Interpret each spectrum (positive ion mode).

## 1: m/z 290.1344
picco 290.1342: 29 <C11H20N3O6+ precursor>, picco 273.1079: 19 <C11H17N2O6+ (NH3 lost)>, picco 256.0813: 23, picco 255.0984: 12 <C11H15N2O5+ (H2O + NH3 lost)>, picco 241.0830: 15 <C10H13N2O5+ (CH7NO lost)>
picco 227.1034: 14 <C10H15N2O4+ (CH5NO2 lost)>, picco 195.0766: 13, picco 182.0815: 35 <C9H12NO3+>, picco 161.0925: 445 <C6H13N2O3+>, picco 150.0551: 18
picco 144.0659: 1000 <C6H10NO3+>, picco 143.0815: 17, picco 130.0501: 51 <C5H8NO3+>, picco 122.0603: 12, picco 116.0708: 79 <C5H10NO2+>
picco 101.0711: 54 <C4H9N2O+>, picco 86.0967: 26, picco 84.0447: 729 <C4H6NO+>, picco 72.0812: 11
Call: Level 3: related to the [M+H]+ ion of Glu-Gln, NC(=O)CCC(NC(=O)C(N)CCC(=O)O)C(=O)O, with +CH2 (+14.0157 Da). That gives C11H19N3O6 ([M+H]+). Probably one more CH2 (methylated form or homolog); the site is not known. Retention time: 74 s.

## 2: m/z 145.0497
picco 145.0498: 152 <C6H9O4+ precursor>, picco 127.0392: 224 <C6H7O3+ (H2O lost)>, picco 101.0235: 12, picco 99.0442: 1000 <C5H7O2+ (CH2O2 lost)>, picco 97.0288: 12
picco 85.0286: 108 <C4H5O2+ (C2H4O2 lost)>, picco 81.0338: 97 <C5H5O+ (CH2O2 + H2O lost)>, picco 71.0495: 276 <C4H7O+ (C2H2O3 lost)>, picco 71.0133: 11
Call: Ion formula C6H9O4+; adduct and structure open. Retention time: 80 s.

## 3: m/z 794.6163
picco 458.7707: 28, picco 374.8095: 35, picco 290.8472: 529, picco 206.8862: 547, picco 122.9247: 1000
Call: No annotation. Retention time: 60 s.

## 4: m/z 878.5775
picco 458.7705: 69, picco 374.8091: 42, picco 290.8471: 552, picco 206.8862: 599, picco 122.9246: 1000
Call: No confident match or formula. Retention time: 60 s.

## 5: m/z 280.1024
picco 280.1030: 120 <C10H18NO8+ precursor>, picco 262.1278: 138, picco 262.0923: 953 <C10H16NO7+ (H2O lost)>, picco 244.0816: 773 <C10H14NO6+ (2 H2O lost)>, picco 234.0982: 73 <C9H16NO6+ (CH2O2 lost)>
picco 226.0714: 614 <C10H12NO5+ (3 H2O lost)>, picco 216.0872: 346 <C9H14NO5+ (CH2O2 + H2O lost)>, picco 208.0608: 159 <C10H10NO4+ (H8O4 lost)>, picco 198.0762: 161 <C9H12NO4+ (CH6O4 lost)>, picco 182.0812: 78 <C9H12NO3+ (CH6O5 lost)>
picco 180.0658: 1000 <C9H10NO3+>, picco 164.0706: 104 <C9H10NO2+>, picco 162.0551: 246 <C9H8NO2+>, picco 160.0604: 79 <C6H10NO4+>, picco 152.0707: 106 <C8H10NO2+>
picco 148.0605: 85 <C5H10NO4+>, picco 142.0502: 75 <C6H8NO3+>, picco 138.0552: 67 <C7H8NO2+>, picco 136.0761: 87 <C8H10NO+>, picco 134.0602: 255 <C8H8NO+>
picco 131.0582: 249, picco 130.0500: 289 <C5H8NO3+>, picco 126.0550: 111 <C6H8NO2+>, picco 120.0810: 284 <C8H10N+>, picco 114.0551: 229 <C5H8NO2+>
picco 102.0551: 138 <C4H8NO2+>, picco 98.0602: 130 <C5H8NO+>, picco 97.0285: 745 <C5H5O2+>, picco 96.0445: 178 <C5H6NO+>, picco 87.0441: 70 <C4H7O2+>
picco 87.0316: 155, picco 85.0286: 178 <C4H5O2+>, picco 84.0446: 505 <C4H6NO+>, picco 81.0337: 476 <C5H5O+>, picco 72.0811: 81 <C4H10N+>
picco 70.0655: 91 <C4H8N+>
Call: C10H18NO8+; most likely C10H17NO8 as [M+H]+. No structure assigned. Retention time: 72 s.
Structure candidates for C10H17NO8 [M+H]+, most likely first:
  0.07 O=C(O)CCC(NCC1(O)OCC(O)C1O)C(=O)O (in silico)
  0.04 O=C(O)CCC(NCC(=O)C(O)C(O)CO)C(=O)O (in silico)
  0.04 NC(CCC(=O)O)C(=O)OCC1OC(O)C(O)C1O
  0.85 none of these

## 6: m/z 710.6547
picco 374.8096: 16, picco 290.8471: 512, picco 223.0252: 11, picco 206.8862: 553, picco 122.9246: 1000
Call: No annotation. Retention time: 59 s.

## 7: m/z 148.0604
picco 148.0606: 33 <C5H10NO4+ precursor>, picco 131.0537: 23, picco 130.0501: 157 <C5H8NO3+ (H2O lost)>, picco 102.0551: 238 <C4H8NO2+ (CH2O2 lost)>, picco 85.0479: 32
picco 85.0286: 24 <C4H5O2+ (CH5NO2 lost)>, picco 84.0446: 1000 <C4H6NO+ (CH2O2 + H2O lost)>
Call: C5H9NO4, seen as [M+H]+. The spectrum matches glutamic acid, NC(CCC(=O)O)C(=O)O (MSI level 2). Retention time: 69 s.

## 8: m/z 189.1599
picco 189.1600: 248 <C9H21N2O2+ precursor>, picco 172.1084: 26, picco 158.0926: 25, picco 144.1383: 34, picco 144.1134: 57
picco 130.0864: 574 <C6H12NO2+ (C3H9N lost)>, picco 116.0707: 129 <C5H10NO2+ (C4H11N lost)>, picco 115.0868: 26, picco 84.0810: 1000 <C5H10N+>, picco 74.0716: 102
picco 72.0811: 18, picco 70.0655: 225 <C4H8N+>
Call: Ion formula C9H21N2O2+; adduct and structure open. Retention time: 62 s.

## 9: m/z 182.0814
picco 182.0816: 36 <C9H12NO3+ precursor>, picco 165.0550: 299 <C9H9O3+ (NH3 lost)>, picco 147.0443: 184 <C9H7O2+ (H2O + NH3 lost)>, picco 136.0760: 1000 <C8H10NO+ (CH2O2 lost)>, picco 123.0443: 467 <C7H7O2+ (C2H5NO lost)>
picco 121.0650: 12, picco 119.0494: 359 <C8H7O+ (CH5NO2 lost)>, picco 95.0494: 96 <C6H7O+ (C3H5NO2 lost)>, picco 91.0544: 211 <C7H7+ (C2H5NO3 lost)>
Call: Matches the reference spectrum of Tyrosine. Formula C9H11NO3, ion [M+H]+, structure NC(Cc1ccc(O)cc1)C(=O)O. Retention time: 74 s.

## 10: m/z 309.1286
picco 309.1289: 75 <C11H21N2O8+ precursor>, picco 291.1184: 344 <C11H19N2O7+ (H2O lost)>, picco 273.1081: 777 <C11H17N2O6+ (2 H2O lost)>, picco 256.0816: 146 <C11H14NO6+ (2 H2O + NH3 lost)>, picco 255.0975: 68 <C11H15N2O5+ (3 H2O lost)>
picco 238.0713: 160 <C11H12NO5+ (H9NO3 lost)>, picco 237.0873: 93 <C11H13N2O4+ (H8O4 lost)>, picco 226.0716: 72 <C10H12NO5+ (CH9NO3 lost)>, picco 225.0873: 843 <C10H13N2O4+ (CH8O4 lost)>, picco 209.0924: 82 <C10H13N2O3+>
picco 208.0607: 795 <C10H10NO4+>, picco 196.0605: 70 <C9H10NO4+>, picco 194.0820: 50 <C10H12NO3+>, picco 192.0657: 152 <C10H10NO3+>, picco 180.0657: 109 <C9H10NO3+>
picco 179.0818: 50 <C9H11N2O2+>, picco 164.0708: 82 <C9H10NO2+>, picco 162.0552: 163 <C9H8NO2+>, picco 157.0609: 91 <C6H9N2O3+>, picco 147.0766: 93 <C5H11N2O3+>
picco 144.0656: 58 <C6H10NO3+>, picco 142.0500: 101 <C6H8NO3+>, picco 136.0760: 51 <C8H10NO+>, picco 134.0601: 124 <C8H8NO+>, picco 130.0500: 1000 <C5H8NO3+>
picco 126.0553: 73 <C6H8NO2+>, picco 114.0551: 96 <C5H8NO2+>, picco 111.0443: 58 <C6H7O2+>, picco 109.0286: 52 <C6H5O2+>, picco 102.0550: 66 <C4H8NO2+>
picco 101.0710: 51 <C4H9N2O+>, picco 97.0285: 573 <C5H5O2+>, picco 96.0444: 75 <C5H6NO+>, picco 85.0286: 105 <C4H5O2+>, picco 84.0446: 391 <C4H6NO+>
picco 81.0337: 247 <C5H5O+>
Call: C11H21N2O8+; most likely C11H20N2O8 as [M+H]+. No structure assigned. Class: Carboxylic acids and derivatives. Retention time: 68 s.
Structure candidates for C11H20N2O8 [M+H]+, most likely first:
  0.11 NC(=O)CCC(NCC(=O)C(O)C(O)C(O)CO)C(=O)O
  0.11 NC(=O)CCC(NC(C=O)C(O)C(O)C(O)CO)C(=O)O (in silico)
  0.04 NC(CCC(=O)NC(C=O)C(O)C(O)C(O)CO)C(=O)O
  0.74 none of these

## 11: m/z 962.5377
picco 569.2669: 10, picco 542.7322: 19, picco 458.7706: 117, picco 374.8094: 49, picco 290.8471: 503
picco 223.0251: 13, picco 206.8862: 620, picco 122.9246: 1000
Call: Unassigned. Retention time: 59 s.

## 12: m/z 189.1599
picco 189.1600: 267 <C9H21N2O2+ precursor>, picco 144.1384: 33, picco 130.0865: 584 <C6H12NO2+ (C3H9N lost)>, picco 85.0651: 11, picco 84.0810: 1000 <C5H10N+>
Call: Ion formula C9H21N2O2+; adduct and structure open. Retention time: 54 s.

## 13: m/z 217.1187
picco 217.1199: 76 <C9H17N2O4+ precursor>, picco 200.0917: 193 <C9H14NO4+ (NH3 lost)>, picco 182.0813: 25, picco 172.0974: 20, picco 171.1130: 82 <C8H15N2O2+ (CH2O2 lost)>
picco 158.0818: 26, picco 154.0865: 1000 <C8H12NO2+ (CH5NO2 lost)>, picco 136.0756: 13, picco 130.0501: 390 <C5H8NO3+ (C4H9NO lost)>, picco 126.0915: 304 <C7H12NO+ (C2H5NO3 lost)>
picco 116.0708: 51 <C5H10NO2+>, picco 108.0808: 32, picco 102.0551: 39, picco 97.0284: 13, picco 88.0759: 58 <C4H10NO+>
picco 86.0602: 16, picco 85.0286: 47 <C4H5O2+>, picco 84.0810: 13, picco 84.0446: 112 <C4H6NO+>, picco 74.0603: 16
picco 72.0812: 100 <C4H10N+>, picco 71.0495: 12, picco 70.0655: 44 <C4H8N+>
Call: C9H17N2O4+; most likely C9H16N2O4 as [M+H]+. No structure assigned. Retention time: 79 s.
Structure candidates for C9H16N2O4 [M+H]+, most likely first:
  0.15 CC(=O)C(C)NC(CCC(N)=O)C(=O)O (in silico)
  0.13 5-amino-2-morpholin-4-yl-5-oxopentanoic acid, NC(=O)CCC(C(=O)O)N1CCOCC1
  0.72 none of these

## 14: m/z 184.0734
picco 184.0736: 1000 <C5H15NO4P+ precursor>, picco 156.0767: 13, picco 125.0000: 658 <C2H6O4P+ (C3H9N lost)>, picco 110.0714: 27, picco 104.1070: 25 <C5H14NO+ choline>
picco 98.9843: 88 <H4O4P+ (C5H11N lost)>, picco 86.0966: 800 <C5H12N+ (H3PO4 lost)>, picco 71.0733: 47
Call: Putatively Phosphocholine (C5H15NO4P, [M]+): P(=O)(O)(O)OCC[N+](C)(C)C. Retention time: 66 s.

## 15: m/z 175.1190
picco 175.1193: 395 <C6H15N4O2+ precursor>, picco 158.0927: 124 <C6H12N3O2+ (NH3 lost)>, picco 157.1086: 25, picco 130.1227: 22, picco 130.0977: 191 <C5H12N3O+ (CH3NO lost)>
picco 130.0866: 76, picco 116.0707: 436 <C5H10NO2+ (CH5N3 lost)>, picco 115.0868: 13, picco 114.1028: 10, picco 112.0871: 68 <C5H10N3+ (CH5NO2 lost)>
picco 84.0810: 153 <C5H10N+ (CH5N3O2 lost)>, picco 72.0812: 50 <C4H10N+>, picco 71.0495: 13, picco 70.0655: 1000 <C4H8N+>
Call: Ion formula C6H15N4O2+; adduct and structure open. Retention time: 62 s.

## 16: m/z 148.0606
picco 148.0607: 35 <C5H10NO4+ precursor>, picco 130.0501: 176 <C5H8NO3+ (H2O lost)>, picco 102.0552: 243 <C4H8NO2+ (CH2O2 lost)>, picco 85.0286: 20, picco 84.0447: 1000 <C4H6NO+ (CH2O2 + H2O lost)>
Call: [M+H]+ of C5H9NO4: glutamic acid, NC(CCC(=O)O)C(=O)O. Retention time: 77 s.
Structure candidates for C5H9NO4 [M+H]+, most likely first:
  0.94 glutamic acid, NC(CCC(=O)O)C(=O)O
  0.06 none of these

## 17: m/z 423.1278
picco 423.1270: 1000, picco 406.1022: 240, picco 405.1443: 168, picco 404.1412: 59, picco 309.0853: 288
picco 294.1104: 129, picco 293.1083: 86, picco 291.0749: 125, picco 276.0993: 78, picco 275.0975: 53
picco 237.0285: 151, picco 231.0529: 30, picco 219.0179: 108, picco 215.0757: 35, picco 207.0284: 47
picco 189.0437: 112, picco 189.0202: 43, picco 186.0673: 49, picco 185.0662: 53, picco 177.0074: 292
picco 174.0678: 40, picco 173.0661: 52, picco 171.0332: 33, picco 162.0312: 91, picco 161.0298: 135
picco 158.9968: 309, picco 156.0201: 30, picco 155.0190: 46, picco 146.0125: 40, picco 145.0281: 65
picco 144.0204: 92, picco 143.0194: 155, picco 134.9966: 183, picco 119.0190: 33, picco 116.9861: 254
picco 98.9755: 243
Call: Unknown. Retention time: 81 s.

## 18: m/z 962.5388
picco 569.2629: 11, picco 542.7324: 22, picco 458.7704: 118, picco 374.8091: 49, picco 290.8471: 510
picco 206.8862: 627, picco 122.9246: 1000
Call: Not annotated. Retention time: 60 s.

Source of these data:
Organism: Solanum lycopersicum
Mass spectrometer: Q Exactive
Study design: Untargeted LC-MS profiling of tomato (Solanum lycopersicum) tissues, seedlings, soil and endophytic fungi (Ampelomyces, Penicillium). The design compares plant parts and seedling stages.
Material: Skin
Extract: methanol-water (1:1)
Method: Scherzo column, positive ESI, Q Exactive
Study: Tomato Endophyte Positive Mode
Keywords: Tomato, Endophyte
MassIVE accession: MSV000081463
